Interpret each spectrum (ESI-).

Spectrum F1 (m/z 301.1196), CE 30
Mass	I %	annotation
161.047	51
162.055	6	C9H8NO2-
175.026	2
192.030	2
193.037	7
271.109	32	C15H15N2O3- loss of CH2O
283.109	100	C16H15N2O3- loss of H2O
283.137	1
301.119	36	precursor
Annotation: Best ion formula, uncertain: C16H17N2O4-. RT 119 s.

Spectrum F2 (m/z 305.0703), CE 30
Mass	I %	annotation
59.013	18	C2H3O2-
96.959	74	HO4S-
115.003	2
138.055	6
147.081	1
175.024	6	C6H7O6-
225.113	39	C12H17O4- loss of SO3
305.070	100	precursor
Annotation: Ion C12H17O7S-, likely [M-H]- of C12H18O7S; structure open. RT 204 s.
Ranked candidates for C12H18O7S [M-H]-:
- Sulfo jasmonate, O=C(O)CC1CCC(=O)C1CC=CCCOS(=O)(=O)O 30%
- CC(C=CCC1C(=O)CCC1CC(=O)O)OS(=O)(=O)O 7%
- none of these 63%

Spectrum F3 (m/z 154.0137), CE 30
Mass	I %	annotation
66.034	91	C4H4N- loss of C2O4
82.029	17	C4H4NO- loss of C2O3
110.024	100	C5H4NO2- loss of CO2
154.014	35	precursor
Annotation: Ion C6H4NO4-, likely [M-H]- of C6H5NO4; structure open. RT 204 s.
Ranked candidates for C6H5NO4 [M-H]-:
- Citrazinic acid, O=C(O)c1cc(O)[nH]c(=O)c1 14%
- O=C(O)C1=CC(O)C(=O)N=C1 (in silico) 3%
- none of these 83%

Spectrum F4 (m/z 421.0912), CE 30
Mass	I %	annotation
59.013	3
71.013	2
89.023	1
164.047	4
179.071	1
190.027	12
205.050	100	C11H9O4-
223.061	22	C11H11O5-
247.061	7
265.071	4
325.092	1
385.114	32	C17H21O10- loss of HCl
Annotation: Ion C17H22ClO10-, likely [M+Cl]- of C17H22O10; structure open. Another ion of the same compound would help confirm this. RT 206 s.

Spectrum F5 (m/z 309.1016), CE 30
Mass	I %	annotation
61.987	1
96.959	38	HO4S-
98.955	1
129.091	3	C7H13O2-
229.144	5	C12H21O4- loss of SO3
265.112	21	C11H21O5S- loss of CO2
309.102	100	precursor
Annotation: Ion C12H21O7S-, likely [M-H]- of C12H22O7S; structure open. RT 206 s.

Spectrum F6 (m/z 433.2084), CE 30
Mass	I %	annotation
59.013	65	C2H3O2-
61.987	17
89.023	24	C3H5O3-
113.023	19	C5H5O3-
145.130	16
225.113	100	C12H17O4-
355.886	15
387.204	58
433.205	36	precursor
Annotation: Ion formula C20H33O10-; adduct and structure open. RT 223 s.

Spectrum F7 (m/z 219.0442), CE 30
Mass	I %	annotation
61.987	1
79.957	1
80.964	7	HO3S-
136.007	2
164.002	8	C4H6NO4S- loss of C3H5N
192.033	100	C6H10NO4S- loss of HCN
219.044	8	precursor
Annotation: Level 4: C7H12N2O4S | [M-H]-. RT 223 s.

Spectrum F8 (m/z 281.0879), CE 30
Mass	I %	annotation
71.013	22	C3H3O2-
83.013	27	C4H3O2-
85.028	39	C4H5O2-
88.987	83	C2HO4-
96.959	31
99.008	33	C4H3O3-
112.987	36	C4HO4-
113.024	25	C5H5O3-
161.045	43	C6H9O5-
235.082	100	C9H15O7- loss of CH2O2
Annotation: Ion formula C10H17O9-; adduct and structure open. RT 284 s.

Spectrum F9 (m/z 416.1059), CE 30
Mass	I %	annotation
59.013	1
61.987	1
71.013	1
74.990	36	C2H3OS-
79.956	12
85.028	2
95.951	40
96.959	100	HO4S-
101.023	1
174.095	2
195.033	2
223.047	1
259.014	3
274.992	2
416.106	60	precursor
Annotation: Ion C14H26NO9S2-, likely [M-H]- of C14H27NO9S2; structure open. Likely class: Organooxygen compounds. RT 308 s.
Ranked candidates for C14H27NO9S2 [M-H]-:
- CC(C)CCCCC(=NOS(=O)(=O)O)SC1OC(CO)C(O)C(O)C1O 30%
- CCC(C)CCCC(=NOS(=O)(=O)O)SC1OC(CO)C(O)C(O)C1O (in silico) 4%
- CCCCCCCC(=NOS(=O)(=O)O)SC1OC(CO)C(O)C(O)C1O (in silico) 4%
- none of these 62%

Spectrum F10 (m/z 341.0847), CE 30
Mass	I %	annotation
70.029	1	C3H4NO-
71.049	1	C4H7O-
95.933	3
96.941	3	HO2S2-
115.050	1	C4H7N2O2-
122.957	1	C2H3O2S2-
130.032	1	C5H8NOS-
139.984	3	C2H6NO2S2-
146.081	11	C6H12NO3-
211.022	3
217.119	1	C9H17N2O4-
239.016	4	C6H11N2O4S2-
323.074	1	C11H19N2O5S2- loss of H2O
341.085	100	precursor
Annotation: Ion C11H21N2O6S2-, likely [M-H]- of C11H22N2O6S2; structure open. Likely class: Carboxylic acids and derivatives. RT 315 s.
Ranked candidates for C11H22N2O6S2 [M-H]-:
- CC(C)(CO)C(O)C(=O)NCCC(=O)NCCS(=O)(=O)S (in silico) 12%
- none of these 88%

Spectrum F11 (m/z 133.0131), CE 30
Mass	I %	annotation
71.013	58	C3H3O2- loss of CH2O3
72.992	12	C2HO3- loss of C2H4O2
87.008	1	C3H3O3- loss of CH2O2
89.023	9	C3H5O3- loss of CO2
115.003	100	C4H3O4- loss of H2O
133.013	30	precursor
Annotation: C4H6O5, seen as [M-H]-. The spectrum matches Malic acid, O=C(O)C(O)CC(=O)O (MSI level 2). Compound class: Hydroxy acids and derivatives. RT 327 s.

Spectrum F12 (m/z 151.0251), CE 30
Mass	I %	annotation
57.952	1
108.019	21	C4H2N3O- loss of HNCO
117.045	2
142.834	1
142.909	1
151.025	100	precursor
Annotation: Ion formula C5H3N4O2-; adduct and structure open. RT 332 s.

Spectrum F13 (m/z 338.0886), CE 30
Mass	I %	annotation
59.012	87	C2H3O2-
61.987	21
71.013	50	C3H3O2-
85.028	3
89.023	55	C3H5O3-
101.023	42	C4H5O3-
113.023	34	C5H5O3-
119.034	28	C4H7O4-
132.045	29	C8H6NO-
148.040	6	C8H6NO2-
158.024	36
164.046	3
176.035	96	C9H6NO3-
218.046	44	C11H8NO4-
248.056	4	C12H10NO5- loss of C3H6O3
278.067	56	C13H12NO6- loss of C2H4O2
299.094	2
302.686	3
338.089	100	precursor
Annotation: Ion formula C15H16NO8-; adduct and structure open. RT 334 s.

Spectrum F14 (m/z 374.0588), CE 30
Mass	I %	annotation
64.969	1
74.990	53	C2H3OS-
79.956	12
85.028	2
95.951	41
96.959	100	HO4S-
101.023	1
132.048	4
180.999	1
195.033	3
217.013	2
217.036	1
259.013	1
374.059	67	precursor
Annotation: Ion C11H20NO9S2-, likely [M-H]- of C11H21NO9S2; structure open. Likely class: Organooxygen compounds. RT 353 s.
Ranked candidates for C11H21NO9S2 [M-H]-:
- CCC(C)C(=NOS(=O)(=O)O)SC1OC(CO)C(O)C(O)C1O 13%
- Butyl glucosinolate, CCCCC(=NOS(=O)(=O)O)SC1OC(CO)C(O)C(O)C1O 11%
- 2-Methylpropyl glucosinolate, CC(C)CC(=NOS(=O)(=O)O)SC1OC(CO)C(O)C(O)C1O 3%
- none of these 73%

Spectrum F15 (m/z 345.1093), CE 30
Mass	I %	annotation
54.920	1
122.060	1
124.076	9	C7H10NO-
132.044	23	C8H6NO-
133.052	26
134.060	2	C8H8NO-
165.042	9
177.042	9
178.050	2	C9H8NO3-
209.032	2
213.069	1
214.124	4	C14H16NO-
215.118	5	C13H15N2O-
229.098	3	C13H13N2O2-
241.097	2	C14H13N2O2-
255.114	1
257.099	1
257.130	40	C15H17N2O2- loss of C2O4
283.109	12	C16H15N2O3- loss of CH2O3
301.120	23	C16H17N2O4- loss of CO2
327.099	1
345.109	100	precursor
Annotation: Ion C17H17N2O6-, likely [M-H]- of C17H18N2O6; structure open. RT 370 s.

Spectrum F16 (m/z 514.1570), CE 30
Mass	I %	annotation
59.013	68	C2H3O2-
71.013	46	C3H3O2-
89.023	62	C3H5O3-
97.028	12	C5H5O2-
101.023	30	C4H5O3-
113.023	27	C5H5O3-
116.049	26	C8H6N-
119.034	28	C4H7O4-
158.060	11	C10H8NO-
161.045	11	C6H9O5-
172.076	13	C11H10NO-
179.055	39	C6H11O6-
188.071	62	C11H10NO2-
194.049	44
200.071	8	C12H10NO2-
204.066	57	C11H10NO3-
210.055	11	C13H8NO2-
218.082	9	C12H12NO3-
226.087	15	C14H12NO2-
246.078	15
288.089	7	C8H18NO10-
468.151	100	C21H26NO11- loss of CH2O2
Annotation: Ion formula C22H28NO13-; adduct and structure open. RT 381 s.

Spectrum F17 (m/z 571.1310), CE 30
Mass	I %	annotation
108.021	7
109.028	2
152.011	15
153.018	15	C7H5O4-
285.062	100	C12H13O8-
Annotation: Ion formula C24H27O16-; adduct and structure open. Likely class: Organooxygen compounds. RT 401 s.

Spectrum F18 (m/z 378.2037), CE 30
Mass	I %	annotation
115.087	14	C5H11N2O-
116.071	81	C5H10NO2-
119.040	1
119.049	6	C8H7O-
125.071	5	C6H9N2O-
129.102	7	C6H13N2O-
141.068	1
155.082	8	C7H11N2O2-
218.030	1
218.118	26	C13H16NO2-
228.171	20
261.125	23
272.163	9	C17H22NO2-
334.214	1
378.204	100	precursor
Annotation: Ion formula C19H28N3O5-; adduct and structure open. RT 407 s.

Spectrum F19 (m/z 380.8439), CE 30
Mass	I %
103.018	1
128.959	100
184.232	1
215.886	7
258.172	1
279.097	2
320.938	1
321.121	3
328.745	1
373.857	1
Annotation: No confident match or formula. RT 422 s.

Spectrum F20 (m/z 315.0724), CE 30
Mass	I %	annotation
71.012	3
85.028	1
101.023	1
108.021	52
109.028	29	C6H5O2-
113.023	1
151.039	3
152.011	100
153.018	41	C7H5O4-
163.039	2
165.019	3
315.072	100	precursor
Annotation: Ion C13H15O9-, likely [M-H]- of C13H16O9; structure open. Likely class: Organooxygen compounds. RT 444 s.
Ranked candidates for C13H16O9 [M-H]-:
- gentisic acid 5-O-beta-glucoside, O=C(O)c1cc(OC2OC(CO)C(O)C(O)C2O)ccc1O 15%
- Protocatechuic acid 4-O-beta-glucoside, O=C(O)c1ccc(OC2OC(CO)C(O)C(O)C2O)c(O)c1 4%
- 2,3-dihydroxybenzoic acid 3-O-glucoside, O=C(O)c1cccc(OC2OC(CO)C(O)C(O)C2O)c1O 3%
- 2,5-dihydroxybenzoic acid 2-O-glucoside, O=C(O)c1cc(O)ccc1OC1OC(CO)C(O)C(O)C1O 3%
- none of these 75%

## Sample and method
Species: Arabidopsis thaliana
Instrument: Thermo Q Exactive HF hybrid Orbitrap
Material: plant tissue
Method: HILIC amide, negative mode
Project: Arabidopsis Nit1 knockout metabolomics
Repository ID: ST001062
